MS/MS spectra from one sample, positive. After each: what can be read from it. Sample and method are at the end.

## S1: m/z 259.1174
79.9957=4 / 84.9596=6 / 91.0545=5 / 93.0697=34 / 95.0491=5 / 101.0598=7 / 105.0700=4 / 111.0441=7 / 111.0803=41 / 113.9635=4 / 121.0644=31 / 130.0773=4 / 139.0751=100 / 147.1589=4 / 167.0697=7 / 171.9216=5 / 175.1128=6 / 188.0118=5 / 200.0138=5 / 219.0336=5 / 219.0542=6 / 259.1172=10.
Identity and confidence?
Main product ions: 139.0751 C8H11O2+, 111.0803 C7H11O+. Ion formula C12H19O6+; adduct and structure open. Estimated probability 0.94. Retention 5.0 min.
Candidates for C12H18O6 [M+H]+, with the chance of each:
- Citrantifidiene, CC(=O)OC(=CC=C(CCO)OC(C)=O)CCO: 16%
- (10-acetyloxy-1,6-dioxaspiro[4.5]decan-8-yl) acetate, CC(=O)OC1COC2(CCCO2)C(OC(C)=O)C1: 5%
- dimethyl 5,6-dioxodecanedioate, COC(=O)CCCC(=O)C(=O)CCCC(=O)OC: 5%
- other: 74%

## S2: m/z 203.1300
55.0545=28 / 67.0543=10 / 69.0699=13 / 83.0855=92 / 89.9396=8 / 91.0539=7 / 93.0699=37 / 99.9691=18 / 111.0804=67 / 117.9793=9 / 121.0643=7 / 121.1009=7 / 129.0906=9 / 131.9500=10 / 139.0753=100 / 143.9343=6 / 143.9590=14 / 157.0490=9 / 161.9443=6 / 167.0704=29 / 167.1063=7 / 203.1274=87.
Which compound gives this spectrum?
Fragment formulas: 139.0753 C8H11O2+, 111.0804 C7H11O+, 93.0699 C7H9+, 83.0855 C6H11+. Ion formula C10H19O4+; adduct and structure open. Estimated probability 0.91. Retention 5.2 min.

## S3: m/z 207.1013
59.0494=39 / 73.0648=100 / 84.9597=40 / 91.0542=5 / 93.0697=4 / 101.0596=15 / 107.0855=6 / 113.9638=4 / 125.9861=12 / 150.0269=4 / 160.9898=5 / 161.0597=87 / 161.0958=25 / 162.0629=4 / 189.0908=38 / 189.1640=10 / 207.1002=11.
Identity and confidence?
Main product ions: 189.0908 C12H13O2+, 161.0958 C11H13O+, 161.0597 C10H9O2+, 101.0596 C5H9O2+, 73.0648 C4H9O+, 59.0494 C3H7O+. Ion C12H15O3+, likely [M+H]+ of C12H14O3; structure open. Likely class: Benzofurans. Estimated probability 0.96. Retention 5.2 min.
Candidates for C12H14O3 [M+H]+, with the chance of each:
- 1-(7-methoxy-1-benzofuran-5-yl)propan-2-ol, COc1cc(CC(C)O)cc2ccoc12: 18%
- COc1cc(CCCO)cc2ccoc12: 12%
- other: 70%

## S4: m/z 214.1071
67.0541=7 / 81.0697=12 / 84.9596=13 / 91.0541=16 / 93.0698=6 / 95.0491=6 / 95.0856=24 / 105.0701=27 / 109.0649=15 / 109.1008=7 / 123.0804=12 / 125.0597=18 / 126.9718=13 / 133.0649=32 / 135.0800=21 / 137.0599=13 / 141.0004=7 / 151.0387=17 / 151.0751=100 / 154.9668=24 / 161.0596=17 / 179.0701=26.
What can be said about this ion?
Peaks explained: 179.0701 C10H11O3+, 151.0751 C9H11O2+, 133.0649 C9H9O+, 105.0701 C8H9+. Ion C10H16NO4+, likely [M+NH4]+ of C10H12O4; structure open. Estimated probability 0.93. Retention 5.3 min.
Candidates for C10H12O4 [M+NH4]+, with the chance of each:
- CC1OC=C2C(=O)OCCC2C1C=O: 10%
- Cantharidin, CC12C(=O)OC(=O)C1(C)C1CCC2O1: 8%
- other: 82%

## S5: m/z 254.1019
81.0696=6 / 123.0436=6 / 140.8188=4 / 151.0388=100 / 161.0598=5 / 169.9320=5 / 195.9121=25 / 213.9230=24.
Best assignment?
Main product ions: 161.0598 C10H9O2+, 151.0388 C8H7O3+, 123.0436 C7H7O2+, 81.0696 C6H9+. Ion formula C12H16NO5+; adduct and structure open. Estimated probability 0.96. Retention 5.3 min.

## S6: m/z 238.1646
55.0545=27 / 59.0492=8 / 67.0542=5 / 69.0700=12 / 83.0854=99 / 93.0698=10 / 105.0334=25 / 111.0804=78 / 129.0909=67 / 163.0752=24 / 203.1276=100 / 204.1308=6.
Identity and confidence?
Peaks explained: 203.1276 C10H19O4+, 129.0909 C7H13O2+, 111.0804 C7H11O+, 105.0334 C7H5O+, 83.0854 C6H11+, 55.0545 C4H7+. Ion C10H24NO5+, likely [M+NH4]+ of C10H20O5; structure open. Estimated probability 0.99. Retention 5.3 min.
Candidates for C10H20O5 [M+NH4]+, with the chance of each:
- O=C(CCCCCCO)OCC(O)CO (in silico): 13%
- other: 87%

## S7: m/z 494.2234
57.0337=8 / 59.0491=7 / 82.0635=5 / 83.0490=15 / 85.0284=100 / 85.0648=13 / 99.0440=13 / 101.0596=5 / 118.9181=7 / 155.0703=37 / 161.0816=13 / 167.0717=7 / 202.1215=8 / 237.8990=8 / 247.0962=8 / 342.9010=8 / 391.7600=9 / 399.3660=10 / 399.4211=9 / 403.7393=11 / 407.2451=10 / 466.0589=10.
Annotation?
Assigned ions: 155.0703 C8H11O3+, 85.0284 C4H5O2+. Ion C21H36NO12+, likely [M+NH4]+ of C21H32O12; structure open. Estimated probability 0.94. Retention 5.3 min.

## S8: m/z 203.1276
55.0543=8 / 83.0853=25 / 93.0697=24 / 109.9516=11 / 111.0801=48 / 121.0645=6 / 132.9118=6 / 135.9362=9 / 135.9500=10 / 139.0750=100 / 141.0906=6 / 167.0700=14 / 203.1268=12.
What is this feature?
Assigned ions: 139.0750 C8H11O2+, 121.0645 C8H9O+, 111.0801 C7H11O+, 93.0697 C7H9+, 83.0853 C6H11+, 55.0543 C4H7+. Ion formula C10H19O4+; adduct and structure open. May be an in-source fragment. Estimated probability 1.00. Retention 5.4 min.

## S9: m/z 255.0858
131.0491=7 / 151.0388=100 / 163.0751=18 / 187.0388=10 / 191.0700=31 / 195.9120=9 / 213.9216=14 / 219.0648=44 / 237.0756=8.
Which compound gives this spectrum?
Peaks explained: 219.0648 C12H11O4+, 151.0388 C8H7O3+. Ion C12H15O6+, likely [M+H]+ of C12H14O6; structure open. Likely class: Organooxygen compounds. Estimated probability 0.99. Retention 5.5 min.

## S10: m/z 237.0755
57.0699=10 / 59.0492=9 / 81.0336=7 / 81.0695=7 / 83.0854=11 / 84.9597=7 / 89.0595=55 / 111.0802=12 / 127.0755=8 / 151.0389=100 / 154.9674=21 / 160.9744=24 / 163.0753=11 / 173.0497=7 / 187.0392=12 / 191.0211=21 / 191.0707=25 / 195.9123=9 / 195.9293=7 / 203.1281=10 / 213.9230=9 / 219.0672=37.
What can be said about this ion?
Ion formula C12H13O5+; adduct and structure open. Estimated probability 0.98. Retention 5.6 min.

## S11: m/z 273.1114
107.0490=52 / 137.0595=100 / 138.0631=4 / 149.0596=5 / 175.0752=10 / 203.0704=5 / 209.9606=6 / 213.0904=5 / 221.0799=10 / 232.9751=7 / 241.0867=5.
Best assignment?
Main product ions: 221.0799 C12H13O4+, 175.0752 C11H11O2+, 137.0595 C8H9O2+, 107.0490 C7H7O+. Ion formula C16H17O4+; adduct and structure open. Estimated probability 1.00. Retention 5.6 min.

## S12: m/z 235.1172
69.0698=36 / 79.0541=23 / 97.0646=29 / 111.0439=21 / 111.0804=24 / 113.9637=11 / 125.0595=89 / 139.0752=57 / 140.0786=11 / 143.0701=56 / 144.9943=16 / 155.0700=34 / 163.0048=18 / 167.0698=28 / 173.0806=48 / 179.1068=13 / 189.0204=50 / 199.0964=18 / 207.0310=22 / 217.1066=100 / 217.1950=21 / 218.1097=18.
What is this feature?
Ion C10H19O6+, likely [M+H]+ of C10H18O6; structure open. Estimated probability 1.00. Retention 5.6 min.
Candidates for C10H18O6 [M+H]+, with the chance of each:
- 7-(2,3-dihydroxypropoxy)-7-oxoheptanoic acid, O=C(O)CCCCCC(=O)OCC(O)CO (in silico): 7%
- O=C(O)CCCCCC(=O)OC(CO)CO (in silico): 3%
- other: 90%

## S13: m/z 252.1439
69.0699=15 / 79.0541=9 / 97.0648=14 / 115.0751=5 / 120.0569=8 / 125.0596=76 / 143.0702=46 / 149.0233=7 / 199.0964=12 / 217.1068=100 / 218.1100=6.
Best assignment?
Peaks explained: 217.1068 C10H17O5+, 143.0702 C7H11O3+, 125.0596 C7H9O2+, 69.0699 C5H9+. Ion formula C10H22NO6+; adduct and structure open. Likely class: Hydroxy acids and derivatives. Estimated probability 1.00. Retention 5.8 min.

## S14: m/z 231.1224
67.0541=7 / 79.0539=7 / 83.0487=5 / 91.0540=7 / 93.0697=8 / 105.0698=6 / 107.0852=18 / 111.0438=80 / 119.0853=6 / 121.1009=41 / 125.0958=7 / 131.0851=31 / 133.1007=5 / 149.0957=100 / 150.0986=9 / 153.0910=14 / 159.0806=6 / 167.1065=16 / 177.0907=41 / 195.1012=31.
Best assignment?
Main product ions: 177.0907 C11H13O2+, 149.0957 C10H13O+, 121.1009 C9H13+, 111.0438 C6H7O2+. Ion C11H19O5+, likely [M+H]+ of C11H18O5; structure open. Estimated probability 0.93. Retention 5.8 min.
Candidates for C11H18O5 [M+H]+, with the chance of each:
- 6-oxoundecanedioic acid, O=C(O)CCCCC(=O)CCCCC(=O)O: 10%
- other: 90%

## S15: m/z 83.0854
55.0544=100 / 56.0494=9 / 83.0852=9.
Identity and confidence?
Ion formula C6H11+; adduct and structure open. Estimated probability 0.99. Retention 5.9 min.

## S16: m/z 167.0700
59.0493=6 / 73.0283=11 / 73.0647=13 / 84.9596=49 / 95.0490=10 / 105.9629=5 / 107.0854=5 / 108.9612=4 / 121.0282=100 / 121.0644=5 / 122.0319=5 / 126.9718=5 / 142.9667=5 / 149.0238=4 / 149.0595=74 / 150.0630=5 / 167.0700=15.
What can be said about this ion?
Main product ions: 149.0595 C9H9O2+, 121.0282 C7H5O2+. Ion formula C9H11O3+; adduct and structure open. Estimated probability 1.00. Retention 6.1 min.

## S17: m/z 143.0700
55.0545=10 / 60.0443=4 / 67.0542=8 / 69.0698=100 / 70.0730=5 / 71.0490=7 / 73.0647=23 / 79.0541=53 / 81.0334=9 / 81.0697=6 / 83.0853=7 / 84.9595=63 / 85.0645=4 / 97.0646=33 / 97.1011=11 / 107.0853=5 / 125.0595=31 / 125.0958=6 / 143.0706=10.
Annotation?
Assigned ions: 125.0595 C7H9O2+, 97.0646 C6H9O+, 79.0541 C6H7+, 73.0647 C4H9O+, 69.0698 C5H9+, 55.0545 C4H7+. Ion formula C7H11O3+; adduct and structure open. Estimated probability 0.99. Retention 6.2 min.

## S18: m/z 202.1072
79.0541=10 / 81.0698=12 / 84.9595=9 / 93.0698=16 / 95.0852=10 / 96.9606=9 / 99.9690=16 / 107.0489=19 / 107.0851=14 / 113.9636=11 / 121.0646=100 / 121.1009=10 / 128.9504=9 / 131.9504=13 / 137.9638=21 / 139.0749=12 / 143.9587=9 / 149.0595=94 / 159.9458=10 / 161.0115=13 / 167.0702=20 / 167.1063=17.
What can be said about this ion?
Main product ions: 167.0702 C9H11O3+, 149.0595 C9H9O2+, 121.0646 C8H9O+, 107.0489 C7H7O+. Ion C9H16NO4+, likely [M+NH4]+ of C9H12O4; structure open. Estimated probability 0.99. Retention 6.3 min.

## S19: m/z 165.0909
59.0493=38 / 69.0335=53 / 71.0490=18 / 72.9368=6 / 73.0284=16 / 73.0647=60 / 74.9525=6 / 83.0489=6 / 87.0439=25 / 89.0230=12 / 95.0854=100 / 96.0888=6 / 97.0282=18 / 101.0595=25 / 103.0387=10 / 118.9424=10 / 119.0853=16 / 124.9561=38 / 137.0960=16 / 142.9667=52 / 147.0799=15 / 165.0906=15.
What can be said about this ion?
Peaks explained: 95.0854 C7H11+, 73.0647 C4H9O+. Ion formula C10H13O2+; adduct and structure open. Estimated probability 1.00. Retention 6.4 min.

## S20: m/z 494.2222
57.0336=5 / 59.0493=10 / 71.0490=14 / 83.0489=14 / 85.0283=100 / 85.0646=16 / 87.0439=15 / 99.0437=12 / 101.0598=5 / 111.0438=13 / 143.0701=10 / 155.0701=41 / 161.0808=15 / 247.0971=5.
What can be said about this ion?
Assigned ions: 155.0701 C8H11O3+, 85.0283 C4H5O2+. Ion C21H36NO12+, likely [M+NH4]+ of C21H32O12; structure open. Likely class: Organooxygen compounds. Estimated probability 0.99. Retention 6.6 min.

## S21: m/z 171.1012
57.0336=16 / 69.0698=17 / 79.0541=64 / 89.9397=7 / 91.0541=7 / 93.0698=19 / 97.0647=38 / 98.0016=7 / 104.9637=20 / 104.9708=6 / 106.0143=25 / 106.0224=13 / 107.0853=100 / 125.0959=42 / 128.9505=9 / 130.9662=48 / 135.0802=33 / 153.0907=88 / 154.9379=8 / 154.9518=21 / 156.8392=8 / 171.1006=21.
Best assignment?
Fragments: 153.0907 C9H13O2+, 125.0959 C8H13O+, 107.0853 C8H11+, 79.0541 C6H7+. Ion formula C9H15O3+; adduct and structure open. Estimated probability 1.00. Retention 6.6 min.

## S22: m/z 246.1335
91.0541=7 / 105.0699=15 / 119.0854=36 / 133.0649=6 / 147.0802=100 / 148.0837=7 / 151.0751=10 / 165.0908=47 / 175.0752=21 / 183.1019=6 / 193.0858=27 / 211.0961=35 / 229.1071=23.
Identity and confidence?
Ion C11H20NO5+, likely [M+NH4]+ of C11H16O5; structure open. Estimated probability 0.94. Retention 6.8 min.

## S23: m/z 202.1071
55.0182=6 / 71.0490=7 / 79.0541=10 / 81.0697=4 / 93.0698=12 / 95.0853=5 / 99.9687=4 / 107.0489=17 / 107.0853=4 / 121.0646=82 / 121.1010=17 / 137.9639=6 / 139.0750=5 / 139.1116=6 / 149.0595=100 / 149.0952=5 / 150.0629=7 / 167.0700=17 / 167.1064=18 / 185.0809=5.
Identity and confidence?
Fragments: 167.0700 C9H11O3+, 149.0595 C9H9O2+, 121.0646 C8H9O+, 107.0489 C7H7O+. Ion C9H16NO4+, likely [M+NH4]+ of C9H12O4; structure open. Estimated probability 0.99. Retention 6.9 min.

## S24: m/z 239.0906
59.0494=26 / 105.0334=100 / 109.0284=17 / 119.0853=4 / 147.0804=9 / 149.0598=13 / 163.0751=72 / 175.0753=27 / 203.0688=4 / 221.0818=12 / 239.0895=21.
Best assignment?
Ion formula probably C12H15O5+. This ion alone may not settle the call. Estimated probability 0.60. Retention 6.9 min.

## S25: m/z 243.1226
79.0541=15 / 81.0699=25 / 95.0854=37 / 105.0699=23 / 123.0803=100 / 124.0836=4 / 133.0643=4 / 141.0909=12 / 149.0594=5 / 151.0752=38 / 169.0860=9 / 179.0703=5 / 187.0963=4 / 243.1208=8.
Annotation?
Assigned ions: 151.0752 C9H11O2+, 123.0803 C8H11O+, 105.0699 C8H9+, 95.0854 C7H11+, 81.0699 C6H9+, 79.0541 C6H7+. Ion formula C12H19O5+; adduct and structure open. Estimated probability 0.99. Retention 6.9 min.

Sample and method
Listed for the study as a whole: Bacteria, Fungi
MS platform: Q Exactive Plus
Preparation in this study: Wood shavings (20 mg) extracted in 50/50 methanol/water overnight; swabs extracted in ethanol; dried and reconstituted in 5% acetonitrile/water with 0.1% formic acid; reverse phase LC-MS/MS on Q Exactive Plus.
Sample: method: reverse phase LC-MS/MS, Q Exactive Plus; material: wood shavings extract; extract: 50% methanol soak
Project: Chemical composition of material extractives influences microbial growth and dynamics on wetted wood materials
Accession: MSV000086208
